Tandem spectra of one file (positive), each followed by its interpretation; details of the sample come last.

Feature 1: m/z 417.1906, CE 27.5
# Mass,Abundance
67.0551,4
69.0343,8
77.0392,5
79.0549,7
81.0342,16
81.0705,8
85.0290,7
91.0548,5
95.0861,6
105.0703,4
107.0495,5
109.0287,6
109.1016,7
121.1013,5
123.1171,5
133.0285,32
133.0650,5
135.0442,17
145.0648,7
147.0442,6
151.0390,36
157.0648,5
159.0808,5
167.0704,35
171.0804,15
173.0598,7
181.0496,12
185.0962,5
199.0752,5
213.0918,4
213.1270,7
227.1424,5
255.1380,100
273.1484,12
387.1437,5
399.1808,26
Composition C23H29O7+; not identified further. Confidence 0.99.
Fragment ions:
  m/z 67.0551 C5H7+
  m/z 69.0343 C4H5O+
  m/z 77.0392 C6H5+
  m/z 79.0549 C6H7+
  m/z 81.0342 C5H5O+
  m/z 81.0705 C6H9+
  m/z 85.0290 C4H5O2+
  m/z 91.0548 C7H7+
  m/z 95.0861 C7H11+
  m/z 105.0703 C8H9+
  m/z 107.0495 C7H7O+
  m/z 109.0287 C6H5O2+
  m/z 109.1016 C8H13+
  m/z 121.1013 C9H13+
  m/z 123.1171 C9H15+
  m/z 133.0285 C8H5O2+
  m/z 133.0650 C9H9O+
  m/z 135.0442 C8H7O2+
  m/z 145.0648 C10H9O+
  m/z 147.0442 C9H7O2+
  m/z 151.0390 C8H7O3+
  m/z 157.0648 C11H9O+
  m/z 159.0808 C11H11O+
  m/z 167.0704 C9H11O3+
  m/z 171.0804 C12H11O+
  m/z 173.0598 C11H9O2+
  m/z 181.0496 C9H9O4+
  m/z 185.0962 C13H13O+
  m/z 199.0752 C13H11O2+
  m/z 213.0918 C14H13O2+
  m/z 213.1270 C15H17O+
  m/z 227.1424 C16H19O+
  m/z 255.1380 C17H19O2+
  m/z 273.1484 C17H21O3+
  m/z 387.1437 C21H23O7+ loss of C2H6
  m/z 399.1808 C23H27O6+ loss of H2O

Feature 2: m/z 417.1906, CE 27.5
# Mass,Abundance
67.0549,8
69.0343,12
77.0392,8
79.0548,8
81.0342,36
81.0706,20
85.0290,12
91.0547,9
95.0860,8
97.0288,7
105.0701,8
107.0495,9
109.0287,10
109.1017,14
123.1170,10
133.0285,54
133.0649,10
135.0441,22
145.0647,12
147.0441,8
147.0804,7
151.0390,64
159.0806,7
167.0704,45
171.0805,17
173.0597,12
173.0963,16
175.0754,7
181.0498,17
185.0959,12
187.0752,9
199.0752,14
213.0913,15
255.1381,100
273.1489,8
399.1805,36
Composition C23H29O7+; not identified further. Confidence 0.99.
Fragment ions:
  m/z 67.0549 C5H7+
  m/z 69.0343 C4H5O+
  m/z 77.0392 C6H5+
  m/z 79.0548 C6H7+
  m/z 81.0342 C5H5O+
  m/z 81.0706 C6H9+
  m/z 85.0290 C4H5O2+
  m/z 91.0547 C7H7+
  m/z 95.0860 C7H11+
  m/z 97.0288 C5H5O2+
  m/z 105.0701 C8H9+
  m/z 107.0495 C7H7O+
  m/z 109.0287 C6H5O2+
  m/z 109.1017 C8H13+
  m/z 123.1170 C9H15+
  m/z 133.0285 C8H5O2+
  m/z 133.0649 C9H9O+
  m/z 135.0441 C8H7O2+
  m/z 145.0647 C10H9O+
  m/z 147.0441 C9H7O2+
  m/z 147.0804 C10H11O+
  m/z 151.0390 C8H7O3+
  m/z 159.0806 C11H11O+
  m/z 167.0704 C9H11O3+
  m/z 171.0805 C12H11O+
  m/z 173.0597 C11H9O2+
  m/z 173.0963 C12H13O+
  m/z 175.0754 C11H11O2+
  m/z 181.0498 C9H9O4+
  m/z 185.0959 C13H13O+
  m/z 187.0752 C12H11O2+
  m/z 199.0752 C13H11O2+
  m/z 213.0913 C14H13O2+
  m/z 255.1381 C17H19O2+
  m/z 273.1489 C17H21O3+
  m/z 399.1805 C23H27O6+ loss of H2O

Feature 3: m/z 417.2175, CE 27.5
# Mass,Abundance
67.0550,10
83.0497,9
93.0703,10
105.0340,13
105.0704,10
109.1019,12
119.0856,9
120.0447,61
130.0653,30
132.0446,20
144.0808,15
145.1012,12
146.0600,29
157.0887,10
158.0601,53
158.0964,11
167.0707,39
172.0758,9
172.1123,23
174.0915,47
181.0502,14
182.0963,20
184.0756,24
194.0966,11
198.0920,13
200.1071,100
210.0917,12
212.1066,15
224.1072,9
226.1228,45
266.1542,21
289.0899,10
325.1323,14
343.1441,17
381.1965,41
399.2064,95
Formula only (level 4): C26H28N2O3, [M+H]+.
Fragment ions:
  m/z 67.0550 C5H7+
  m/z 83.0497 C5H7O+
  m/z 93.0703 C7H9+
  m/z 105.0340 C7H5O+
  m/z 105.0704 C8H9+
  m/z 109.1019 C8H13+
  m/z 119.0856 C9H11+
  m/z 120.0447 C7H6NO+
  m/z 130.0653 C9H8N+
  m/z 132.0446 C8H6NO+
  m/z 144.0808 C10H10N+
  m/z 145.1012 C11H13+
  m/z 146.0600 C9H8NO+
  m/z 158.0601 C10H8NO+
  m/z 158.0964 C11H12N+
  m/z 167.0707 C9H11O3+
  m/z 172.0758 C11H10NO+
  m/z 172.1123 C12H14N+
  m/z 174.0915 C11H12NO+
  m/z 182.0963 C13H12N+
  m/z 184.0756 C12H10NO+
  m/z 194.0966 C14H12N+
  m/z 198.0920 C13H12NO+
  m/z 200.1071 C13H14NO+
  m/z 210.0917 C14H12NO+
  m/z 212.1066 C14H14NO+
  m/z 224.1072 C15H14NO+
  m/z 226.1228 C15H16NO+
  m/z 266.1542 C18H20NO+
  m/z 343.1441 C22H19N2O2+ loss of C4H10O
  m/z 381.1965 C26H25N2O+ loss of 2 H2O
  m/z 399.2064 C26H27N2O2+ loss of H2O

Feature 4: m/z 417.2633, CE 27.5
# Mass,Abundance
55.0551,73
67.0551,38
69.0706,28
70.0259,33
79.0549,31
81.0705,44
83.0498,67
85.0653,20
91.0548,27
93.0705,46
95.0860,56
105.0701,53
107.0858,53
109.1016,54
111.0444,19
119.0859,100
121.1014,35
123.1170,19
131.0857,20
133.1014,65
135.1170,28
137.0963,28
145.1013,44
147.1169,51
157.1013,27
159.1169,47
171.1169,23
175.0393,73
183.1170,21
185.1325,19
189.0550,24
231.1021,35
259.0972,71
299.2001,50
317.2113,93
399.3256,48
Composition C25H37O5+; not identified further. Confidence 1.00.
Fragment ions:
  m/z 55.0551 C4H7+
  m/z 67.0551 C5H7+
  m/z 69.0706 C5H9+
  m/z 79.0549 C6H7+
  m/z 81.0705 C6H9+
  m/z 83.0498 C5H7O+
  m/z 85.0653 C5H9O+
  m/z 91.0548 C7H7+
  m/z 93.0705 C7H9+
  m/z 95.0860 C7H11+
  m/z 105.0701 C8H9+
  m/z 107.0858 C8H11+
  m/z 109.1016 C8H13+
  m/z 111.0444 C6H7O2+
  m/z 119.0859 C9H11+
  m/z 121.1014 C9H13+
  m/z 123.1170 C9H15+
  m/z 131.0857 C10H11+
  m/z 133.1014 C10H13+
  m/z 135.1170 C10H15+
  m/z 137.0963 C9H13O+
  m/z 145.1013 C11H13+
  m/z 147.1169 C11H15+
  m/z 157.1013 C12H13+
  m/z 159.1169 C12H15+
  m/z 171.1169 C13H15+
  m/z 175.0393 C10H7O3+
  m/z 183.1170 C14H15+
  m/z 185.1325 C14H17+
  m/z 189.0550 C11H9O3+
  m/z 231.1021 C14H15O3+
  m/z 259.0972 C15H15O4+
  m/z 299.2001 C20H27O2+
  m/z 317.2113 C20H29O3+

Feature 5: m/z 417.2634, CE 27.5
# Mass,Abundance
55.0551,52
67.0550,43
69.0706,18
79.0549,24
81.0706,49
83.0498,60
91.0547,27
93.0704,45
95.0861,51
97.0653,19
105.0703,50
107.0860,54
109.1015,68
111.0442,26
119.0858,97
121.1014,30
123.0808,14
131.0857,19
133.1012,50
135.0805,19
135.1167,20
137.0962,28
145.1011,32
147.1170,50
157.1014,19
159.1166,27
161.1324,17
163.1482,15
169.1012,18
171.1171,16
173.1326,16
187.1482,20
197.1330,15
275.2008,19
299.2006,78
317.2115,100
Composition C25H37O5+; not identified further. Confidence 1.00.
Fragment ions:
  m/z 55.0551 C4H7+
  m/z 67.0550 C5H7+
  m/z 69.0706 C5H9+
  m/z 79.0549 C6H7+
  m/z 81.0706 C6H9+
  m/z 83.0498 C5H7O+
  m/z 91.0547 C7H7+
  m/z 93.0704 C7H9+
  m/z 95.0861 C7H11+
  m/z 97.0653 C6H9O+
  m/z 105.0703 C8H9+
  m/z 107.0860 C8H11+
  m/z 109.1015 C8H13+
  m/z 111.0442 C6H7O2+
  m/z 119.0858 C9H11+
  m/z 121.1014 C9H13+
  m/z 123.0808 C8H11O+
  m/z 131.0857 C10H11+
  m/z 133.1012 C10H13+
  m/z 135.0805 C9H11O+
  m/z 135.1167 C10H15+
  m/z 137.0962 C9H13O+
  m/z 145.1011 C11H13+
  m/z 147.1170 C11H15+
  m/z 157.1014 C12H13+
  m/z 159.1166 C12H15+
  m/z 161.1324 C12H17+
  m/z 163.1482 C12H19+
  m/z 169.1012 C13H13+
  m/z 171.1171 C13H15+
  m/z 173.1326 C13H17+
  m/z 187.1482 C14H19+
  m/z 197.1330 C15H17+
  m/z 275.2008 C18H27O2+
  m/z 299.2006 C20H27O2+
  m/z 317.2115 C20H29O3+

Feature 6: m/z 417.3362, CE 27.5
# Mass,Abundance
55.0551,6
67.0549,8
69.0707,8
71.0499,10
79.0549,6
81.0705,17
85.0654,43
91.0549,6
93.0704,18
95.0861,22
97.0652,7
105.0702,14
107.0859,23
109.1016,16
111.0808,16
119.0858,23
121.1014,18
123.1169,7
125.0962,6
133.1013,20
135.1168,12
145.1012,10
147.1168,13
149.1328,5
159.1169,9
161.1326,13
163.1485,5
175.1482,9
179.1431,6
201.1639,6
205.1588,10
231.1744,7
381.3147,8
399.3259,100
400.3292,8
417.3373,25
Composition C27H45O3+; not identified further. Confidence 1.00.
Fragment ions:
  m/z 55.0551 C4H7+
  m/z 67.0549 C5H7+
  m/z 69.0707 C5H9+
  m/z 71.0499 C4H7O+
  m/z 79.0549 C6H7+
  m/z 81.0705 C6H9+
  m/z 85.0654 C5H9O+
  m/z 91.0549 C7H7+
  m/z 93.0704 C7H9+
  m/z 95.0861 C7H11+
  m/z 97.0652 C6H9O+
  m/z 105.0702 C8H9+
  m/z 107.0859 C8H11+
  m/z 109.1016 C8H13+
  m/z 111.0808 C7H11O+
  m/z 119.0858 C9H11+
  m/z 121.1014 C9H13+
  m/z 123.1169 C9H15+
  m/z 125.0962 C8H13O+
  m/z 133.1013 C10H13+
  m/z 135.1168 C10H15+
  m/z 145.1012 C11H13+
  m/z 147.1168 C11H15+
  m/z 149.1328 C11H17+
  m/z 159.1169 C12H15+
  m/z 161.1326 C12H17+
  m/z 163.1485 C12H19+
  m/z 175.1482 C13H19+
  m/z 179.1431 C12H19O+
  m/z 201.1639 C15H21+
  m/z 205.1588 C14H21O+
  m/z 231.1744 C16H23O+
  m/z 381.3147 C27H41O+ loss of 2 H2O
  m/z 399.3259 C27H43O2+ loss of H2O
  m/z 417.3373 C27H45O3+ precursor

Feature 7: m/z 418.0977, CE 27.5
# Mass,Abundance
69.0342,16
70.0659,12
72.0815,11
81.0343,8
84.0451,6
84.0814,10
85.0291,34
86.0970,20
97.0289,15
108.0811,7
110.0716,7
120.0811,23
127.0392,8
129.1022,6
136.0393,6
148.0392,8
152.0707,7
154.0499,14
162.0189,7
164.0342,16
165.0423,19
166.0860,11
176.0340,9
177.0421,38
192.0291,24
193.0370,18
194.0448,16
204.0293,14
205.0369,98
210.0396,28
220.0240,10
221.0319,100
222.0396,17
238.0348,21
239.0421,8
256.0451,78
Tentative composition C16H20NO12+. Confidence 0.83.
Fragment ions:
  m/z 69.0342 C4H5O+
  m/z 70.0659 C4H8N+
  m/z 72.0815 C4H10N+
  m/z 81.0343 C5H5O+
  m/z 84.0451 C4H6NO+
  m/z 84.0814 C5H10N+
  m/z 85.0291 C4H5O2+
  m/z 86.0970 C5H12N+
  m/z 97.0289 C5H5O2+
  m/z 108.0811 C7H10N+
  m/z 120.0811 C8H10N+
  m/z 127.0392 C6H7O3+
  m/z 136.0393 C7H6NO2+
  m/z 148.0392 C8H6NO2+
  m/z 152.0707 C8H10NO2+
  m/z 154.0499 C7H8NO3+
  m/z 164.0342 C8H6NO3+
  m/z 165.0423 C8H7NO3+•
  m/z 166.0860 C9H12NO2+
  m/z 176.0340 C9H6NO3+
  m/z 177.0421 C9H7NO3+•
  m/z 192.0291 C9H6NO4+
  m/z 193.0370 C9H7NO4+•
  m/z 194.0448 C9H8NO4+
  m/z 204.0293 C10H6NO4+
  m/z 205.0369 C10H7NO4+•
  m/z 210.0396 C9H8NO5+
  m/z 220.0240 C10H6NO5+
  m/z 221.0319 C10H7NO5+•
  m/z 222.0396 C10H8NO5+
  m/z 238.0348 C10H8NO6+
  m/z 256.0451 C10H10NO7+

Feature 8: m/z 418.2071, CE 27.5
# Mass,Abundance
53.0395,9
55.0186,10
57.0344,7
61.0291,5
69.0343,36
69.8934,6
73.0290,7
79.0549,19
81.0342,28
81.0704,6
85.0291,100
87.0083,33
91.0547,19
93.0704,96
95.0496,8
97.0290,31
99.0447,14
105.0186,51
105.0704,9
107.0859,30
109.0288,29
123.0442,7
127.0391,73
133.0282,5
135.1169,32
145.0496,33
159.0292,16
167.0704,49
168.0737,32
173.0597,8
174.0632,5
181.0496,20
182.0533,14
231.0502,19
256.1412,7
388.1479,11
Ion C19H32NO9+, likely [M+NH4]+ of C19H28O9; structure open. Confidence 0.98.
Fragment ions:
  m/z 53.0395 C4H5+
  m/z 55.0186 C3H3O+
  m/z 57.0344 C3H5O+
  m/z 61.0291 C2H5O2+
  m/z 69.0343 C4H5O+
  m/z 73.0290 C3H5O2+
  m/z 79.0549 C6H7+
  m/z 81.0342 C5H5O+
  m/z 81.0704 C6H9+
  m/z 85.0291 C4H5O2+
  m/z 87.0083 C3H3O3+
  m/z 91.0547 C7H7+
  m/z 93.0704 C7H9+
  m/z 95.0496 C6H7O+
  m/z 97.0290 C5H5O2+
  m/z 99.0447 C5H7O2+
  m/z 105.0186 C3H5O4+
  m/z 105.0704 C8H9+
  m/z 107.0859 C8H11+
  m/z 109.0288 C6H5O2+
  m/z 123.0442 C7H7O2+
  m/z 127.0391 C6H7O3+
  m/z 133.0282 C8H5O2+
  m/z 135.1169 C10H15+
  m/z 145.0496 C6H9O4+
  m/z 159.0292 C6H7O5+
  m/z 167.0704 C9H11O3+
  m/z 173.0597 C11H9O2+
  m/z 181.0496 C9H9O4+
  m/z 231.0502 C9H11O7+

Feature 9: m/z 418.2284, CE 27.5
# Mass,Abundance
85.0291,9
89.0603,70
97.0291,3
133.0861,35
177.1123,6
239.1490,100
Ion C16H36NO11+, likely [M+NH4]+ of C16H32O11; structure open. Class: Organooxygen compounds. Confidence 0.98.
Possible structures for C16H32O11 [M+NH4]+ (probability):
  OCCOCCOCCOCCOCCOC1OC(CO)C(O)C(O)C1O (in silico) (0.20)
  not listed (0.80)
Fragment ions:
  m/z 85.0291 C4H5O2+
  m/z 89.0603 C4H9O2+
  m/z 133.0861 C6H13O3+
  m/z 177.1123 C8H17O4+
  m/z 239.1490 C10H23O6+

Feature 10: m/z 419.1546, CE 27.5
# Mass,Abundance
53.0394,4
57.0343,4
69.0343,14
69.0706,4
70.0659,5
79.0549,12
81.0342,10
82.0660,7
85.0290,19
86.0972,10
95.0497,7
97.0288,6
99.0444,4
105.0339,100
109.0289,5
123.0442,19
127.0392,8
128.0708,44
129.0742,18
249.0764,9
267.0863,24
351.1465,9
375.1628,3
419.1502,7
Ion C18H27O11+, likely [M+H]+ of C18H26O11; structure open. Confidence 0.94.
Possible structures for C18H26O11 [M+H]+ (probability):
  O=C(OCC1OC(OCC(O)C(O)C(O)CO)C(O)C(O)C1O)c1ccccc1 (in silico) (0.22)
  not listed (0.78)
Fragment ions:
  m/z 53.0394 C4H5+
  m/z 69.0343 C4H5O+
  m/z 79.0549 C6H7+
  m/z 81.0342 C5H5O+
  m/z 85.0290 C4H5O2+
  m/z 95.0497 C6H7O+
  m/z 97.0288 C5H5O2+
  m/z 105.0339 C7H5O+
  m/z 109.0289 C6H5O2+
  m/z 123.0442 C7H7O2+
  m/z 127.0392 C6H7O3+
  m/z 267.0863 C13H15O6+

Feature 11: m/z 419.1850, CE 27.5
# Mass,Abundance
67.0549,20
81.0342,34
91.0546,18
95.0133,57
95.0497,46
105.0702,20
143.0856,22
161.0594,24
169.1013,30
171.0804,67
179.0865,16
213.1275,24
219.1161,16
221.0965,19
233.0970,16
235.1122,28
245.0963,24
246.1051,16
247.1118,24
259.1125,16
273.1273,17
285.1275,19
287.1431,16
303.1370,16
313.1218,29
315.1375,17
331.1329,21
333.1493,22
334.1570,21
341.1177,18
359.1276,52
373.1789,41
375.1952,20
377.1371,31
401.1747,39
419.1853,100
Composition C26H27O5+; not identified further. Confidence 0.97.
Fragment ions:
  m/z 67.0549 C5H7+
  m/z 81.0342 C5H5O+
  m/z 91.0546 C7H7+
  m/z 95.0133 C5H3O2+
  m/z 95.0497 C6H7O+
  m/z 105.0702 C8H9+
  m/z 143.0856 C11H11+
  m/z 161.0594 C10H9O2+
  m/z 169.1013 C13H13+
  m/z 171.0804 C12H11O+
  m/z 179.0865 C14H11+
  m/z 213.1275 C15H17O+
  m/z 221.0965 C16H13O+
  m/z 233.0970 C17H13O+
  m/z 235.1122 C17H15O+
  m/z 245.0963 C18H13O+
  m/z 246.1051 C18H14O+•
  m/z 247.1118 C18H15O+
  m/z 259.1125 C19H15O+
  m/z 273.1273 C20H17O+
  m/z 285.1275 C21H17O+
  m/z 287.1431 C21H19O+
  m/z 313.1218 C22H17O2+
  m/z 315.1375 C22H19O2+
  m/z 331.1329 C22H19O3+ loss of C4H8O2
  m/z 333.1493 C22H21O3+ loss of C4H6O2
  m/z 334.1570 C22H22O3+•
  m/z 341.1177 C23H17O3+ loss of C3H10O2
  m/z 359.1276 C23H19O4+ loss of C3H8O
  m/z 375.1952 C25H27O3+ loss of CO2
  m/z 401.1747 C26H25O4+ loss of H2O
  m/z 419.1853 C26H27O5+ precursor

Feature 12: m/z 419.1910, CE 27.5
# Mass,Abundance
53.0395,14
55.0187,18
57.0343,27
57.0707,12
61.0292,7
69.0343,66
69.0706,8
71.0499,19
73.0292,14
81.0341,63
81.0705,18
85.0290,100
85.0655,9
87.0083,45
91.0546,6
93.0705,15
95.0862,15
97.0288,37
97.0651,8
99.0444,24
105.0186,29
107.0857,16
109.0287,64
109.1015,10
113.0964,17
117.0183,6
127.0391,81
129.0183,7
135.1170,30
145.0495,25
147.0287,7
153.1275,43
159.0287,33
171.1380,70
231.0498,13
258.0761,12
Composition C19H31O10+; not identified further. Confidence 0.98.
Fragment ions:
  m/z 53.0395 C4H5+
  m/z 55.0187 C3H3O+
  m/z 57.0343 C3H5O+
  m/z 57.0707 C4H9+
  m/z 61.0292 C2H5O2+
  m/z 69.0343 C4H5O+
  m/z 69.0706 C5H9+
  m/z 71.0499 C4H7O+
  m/z 73.0292 C3H5O2+
  m/z 81.0341 C5H5O+
  m/z 81.0705 C6H9+
  m/z 85.0290 C4H5O2+
  m/z 85.0655 C5H9O+
  m/z 87.0083 C3H3O3+
  m/z 91.0546 C7H7+
  m/z 93.0705 C7H9+
  m/z 95.0862 C7H11+
  m/z 97.0288 C5H5O2+
  m/z 97.0651 C6H9O+
  m/z 99.0444 C5H7O2+
  m/z 105.0186 C3H5O4+
  m/z 107.0857 C8H11+
  m/z 109.0287 C6H5O2+
  m/z 109.1015 C8H13+
  m/z 113.0964 C7H13O+
  m/z 117.0183 C4H5O4+
  m/z 127.0391 C6H7O3+
  m/z 129.0183 C5H5O4+
  m/z 135.1170 C10H15+
  m/z 145.0495 C6H9O4+
  m/z 147.0287 C5H7O5+
  m/z 153.1275 C10H17O+
  m/z 159.0287 C6H7O5+
  m/z 171.1380 C10H19O2+
  m/z 231.0498 C9H11O7+

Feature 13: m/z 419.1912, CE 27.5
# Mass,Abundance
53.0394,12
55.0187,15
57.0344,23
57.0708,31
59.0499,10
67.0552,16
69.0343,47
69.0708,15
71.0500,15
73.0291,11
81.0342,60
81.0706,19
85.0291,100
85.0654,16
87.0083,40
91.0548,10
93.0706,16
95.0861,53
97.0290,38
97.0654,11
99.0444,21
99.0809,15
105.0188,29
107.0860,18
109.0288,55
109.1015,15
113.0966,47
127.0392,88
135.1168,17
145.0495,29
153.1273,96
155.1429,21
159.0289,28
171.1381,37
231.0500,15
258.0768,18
Composition C19H31O10+; not identified further. Confidence 0.98.
Fragment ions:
  m/z 53.0394 C4H5+
  m/z 55.0187 C3H3O+
  m/z 57.0344 C3H5O+
  m/z 57.0708 C4H9+
  m/z 59.0499 C3H7O+
  m/z 67.0552 C5H7+
  m/z 69.0343 C4H5O+
  m/z 69.0708 C5H9+
  m/z 71.0500 C4H7O+
  m/z 73.0291 C3H5O2+
  m/z 81.0342 C5H5O+
  m/z 81.0706 C6H9+
  m/z 85.0291 C4H5O2+
  m/z 85.0654 C5H9O+
  m/z 87.0083 C3H3O3+
  m/z 91.0548 C7H7+
  m/z 93.0706 C7H9+
  m/z 95.0861 C7H11+
  m/z 97.0290 C5H5O2+
  m/z 97.0654 C6H9O+
  m/z 99.0444 C5H7O2+
  m/z 99.0809 C6H11O+
  m/z 105.0188 C3H5O4+
  m/z 107.0860 C8H11+
  m/z 109.0288 C6H5O2+
  m/z 109.1015 C8H13+
  m/z 113.0966 C7H13O+
  m/z 127.0392 C6H7O3+
  m/z 135.1168 C10H15+
  m/z 145.0495 C6H9O4+
  m/z 153.1273 C10H17O+
  m/z 155.1429 C10H19O+
  m/z 159.0289 C6H7O5+
  m/z 171.1381 C10H19O2+
  m/z 231.0500 C9H11O7+

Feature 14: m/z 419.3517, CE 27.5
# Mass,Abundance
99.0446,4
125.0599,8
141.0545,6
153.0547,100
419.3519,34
Ion C27H47O3+, likely [M+H]+ of C27H46O3; structure open. Confidence 0.91.
Possible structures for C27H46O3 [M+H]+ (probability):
  CCCCCCCCCCCCCCCCCCCCC1=CC(=O)C=C(OC)C1=O (in silico) (0.08)
  COc1c(O)cc(O)cc1CCC(C)CCCC(C)CCCC(C)CCC=C(C)C (0.04)
  not listed (0.88)
Fragment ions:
  m/z 125.0599 C7H9O2+
  m/z 141.0545 C7H9O3+
  m/z 153.0547 C8H9O3+
  m/z 419.3519 C27H47O3+ precursor

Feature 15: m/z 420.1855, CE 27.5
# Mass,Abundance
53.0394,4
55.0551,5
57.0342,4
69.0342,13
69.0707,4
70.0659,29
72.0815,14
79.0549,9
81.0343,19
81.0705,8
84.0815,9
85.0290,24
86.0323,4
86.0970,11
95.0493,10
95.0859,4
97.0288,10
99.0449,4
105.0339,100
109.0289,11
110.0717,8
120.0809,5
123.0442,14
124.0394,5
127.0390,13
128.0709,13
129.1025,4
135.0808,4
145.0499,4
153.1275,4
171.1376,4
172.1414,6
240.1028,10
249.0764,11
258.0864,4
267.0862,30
Composition C18H30NO10+; not identified further. Confidence 1.00.
Fragment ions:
  m/z 53.0394 C4H5+
  m/z 55.0551 C4H7+
  m/z 69.0342 C4H5O+
  m/z 79.0549 C6H7+
  m/z 81.0343 C5H5O+
  m/z 81.0705 C6H9+
  m/z 85.0290 C4H5O2+
  m/z 95.0493 C6H7O+
  m/z 97.0288 C5H5O2+
  m/z 105.0339 C7H5O+
  m/z 109.0289 C6H5O2+
  m/z 123.0442 C7H7O2+
  m/z 127.0390 C6H7O3+
  m/z 135.0808 C9H11O+
  m/z 145.0499 C6H9O4+
  m/z 171.1376 C10H19O2+
  m/z 240.1028 C15H14NO2+

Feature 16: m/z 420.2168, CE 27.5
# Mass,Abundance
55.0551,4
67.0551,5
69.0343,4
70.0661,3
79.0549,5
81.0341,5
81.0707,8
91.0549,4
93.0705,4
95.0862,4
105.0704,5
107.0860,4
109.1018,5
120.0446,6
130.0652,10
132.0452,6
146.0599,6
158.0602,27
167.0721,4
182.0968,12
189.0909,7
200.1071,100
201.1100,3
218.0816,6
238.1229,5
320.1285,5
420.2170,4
Ion C26H30NO4+, likely [M+H]+ of C26H29NO4; structure open. Confidence 0.81.
Possible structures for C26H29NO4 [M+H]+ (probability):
  CCC(C(=O)O)C1CCc2cc(OCCc3nc(-c4ccc(C)cc4)oc3C)ccc21 (0.15)
  CCc1oc(-c2ccccc2)nc1CCOc1ccc2c(c1)CCC2C(CC)C(=O)O (0.09)
  CCC(C(=O)O)C1CCc2cc(OCCc3nc(Cc4ccccc4)oc3C)ccc21 (0.06)
  Cc1oc(-c2ccccc2)nc1CCCOc1ccc(CC2(C(=O)O)CCCC2)cc1 (0.05)
  not listed (0.65)
Fragment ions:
  m/z 55.0551 C4H7+
  m/z 67.0551 C5H7+
  m/z 79.0549 C6H7+
  m/z 81.0341 C5H5O+
  m/z 81.0707 C6H9+
  m/z 91.0549 C7H7+
  m/z 105.0704 C8H9+
  m/z 107.0860 C8H11+
  m/z 109.1018 C8H13+
  m/z 120.0446 C7H6NO+
  m/z 130.0652 C9H8N+
  m/z 132.0452 C8H6NO+
  m/z 146.0599 C9H8NO+
  m/z 158.0602 C10H8NO+
  m/z 182.0968 C13H12N+
  m/z 189.0909 C12H13O2+
  m/z 200.1071 C13H14NO+
  m/z 218.0816 C12H12NO3+
  m/z 238.1229 C16H16NO+
  m/z 320.1285 C20H18NO3+
  m/z 420.2170 C26H30NO4+ precursor

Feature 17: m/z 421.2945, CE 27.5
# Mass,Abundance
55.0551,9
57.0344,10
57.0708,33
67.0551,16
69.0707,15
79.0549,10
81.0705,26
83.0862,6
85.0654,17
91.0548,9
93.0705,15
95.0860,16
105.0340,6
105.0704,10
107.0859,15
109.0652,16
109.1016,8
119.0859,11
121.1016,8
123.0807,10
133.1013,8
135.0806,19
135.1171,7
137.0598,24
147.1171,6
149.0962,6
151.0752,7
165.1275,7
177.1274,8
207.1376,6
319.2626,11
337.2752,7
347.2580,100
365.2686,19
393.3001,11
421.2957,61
Composition C25H41O5+; not identified further. Confidence 0.98.
Fragment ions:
  m/z 55.0551 C4H7+
  m/z 57.0344 C3H5O+
  m/z 57.0708 C4H9+
  m/z 67.0551 C5H7+
  m/z 69.0707 C5H9+
  m/z 79.0549 C6H7+
  m/z 81.0705 C6H9+
  m/z 83.0862 C6H11+
  m/z 85.0654 C5H9O+
  m/z 91.0548 C7H7+
  m/z 93.0705 C7H9+
  m/z 95.0860 C7H11+
  m/z 105.0340 C7H5O+
  m/z 105.0704 C8H9+
  m/z 107.0859 C8H11+
  m/z 109.0652 C7H9O+
  m/z 109.1016 C8H13+
  m/z 119.0859 C9H11+
  m/z 121.1016 C9H13+
  m/z 123.0807 C8H11O+
  m/z 133.1013 C10H13+
  m/z 135.0806 C9H11O+
  m/z 135.1171 C10H15+
  m/z 137.0598 C8H9O2+
  m/z 147.1171 C11H15+
  m/z 149.0962 C10H13O+
  m/z 151.0752 C9H11O2+
  m/z 165.1275 C11H17O+
  m/z 177.1274 C12H17O+
  m/z 207.1376 C13H19O2+
  m/z 337.2752 C21H37O3+ loss of C4H4O2
  m/z 347.2580 C22H35O3+ loss of C3H6O2
  m/z 365.2686 C22H37O4+ loss of C3H4O
  m/z 393.3001 C24H41O4+ loss of CO
  m/z 421.2957 C25H41O5+ precursor

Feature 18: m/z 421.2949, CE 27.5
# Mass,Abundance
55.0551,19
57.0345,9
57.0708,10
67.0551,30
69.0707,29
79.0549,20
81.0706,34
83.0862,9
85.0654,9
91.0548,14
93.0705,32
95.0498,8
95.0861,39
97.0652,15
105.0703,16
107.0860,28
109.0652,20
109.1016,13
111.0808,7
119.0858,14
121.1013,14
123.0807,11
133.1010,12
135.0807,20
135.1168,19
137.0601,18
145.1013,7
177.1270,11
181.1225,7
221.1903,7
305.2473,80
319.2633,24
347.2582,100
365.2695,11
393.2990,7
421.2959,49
Composition C25H41O5+; not identified further. Confidence 0.98.
Fragment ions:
  m/z 55.0551 C4H7+
  m/z 57.0345 C3H5O+
  m/z 57.0708 C4H9+
  m/z 67.0551 C5H7+
  m/z 69.0707 C5H9+
  m/z 79.0549 C6H7+
  m/z 81.0706 C6H9+
  m/z 83.0862 C6H11+
  m/z 85.0654 C5H9O+
  m/z 91.0548 C7H7+
  m/z 93.0705 C7H9+
  m/z 95.0498 C6H7O+
  m/z 95.0861 C7H11+
  m/z 97.0652 C6H9O+
  m/z 105.0703 C8H9+
  m/z 107.0860 C8H11+
  m/z 109.0652 C7H9O+
  m/z 109.1016 C8H13+
  m/z 111.0808 C7H11O+
  m/z 119.0858 C9H11+
  m/z 121.1013 C9H13+
  m/z 123.0807 C8H11O+
  m/z 133.1010 C10H13+
  m/z 135.0807 C9H11O+
  m/z 135.1168 C10H15+
  m/z 137.0601 C8H9O2+
  m/z 145.1013 C11H13+
  m/z 177.1270 C12H17O+
  m/z 181.1225 C11H17O2+
  m/z 221.1903 C15H25O+
  m/z 305.2473 C20H33O2+
  m/z 319.2633 C21H35O2+
  m/z 347.2582 C22H35O3+ loss of C3H6O2
  m/z 365.2695 C22H37O4+ loss of C3H4O
  m/z 421.2959 C25H41O5+ precursor

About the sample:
Source given for the study: Citrus trifoliata
Mass spectrometer: Q Exactive
Dataset: Reference metabolome of Citrus trifoliata, several tissues, redundant spectra removed
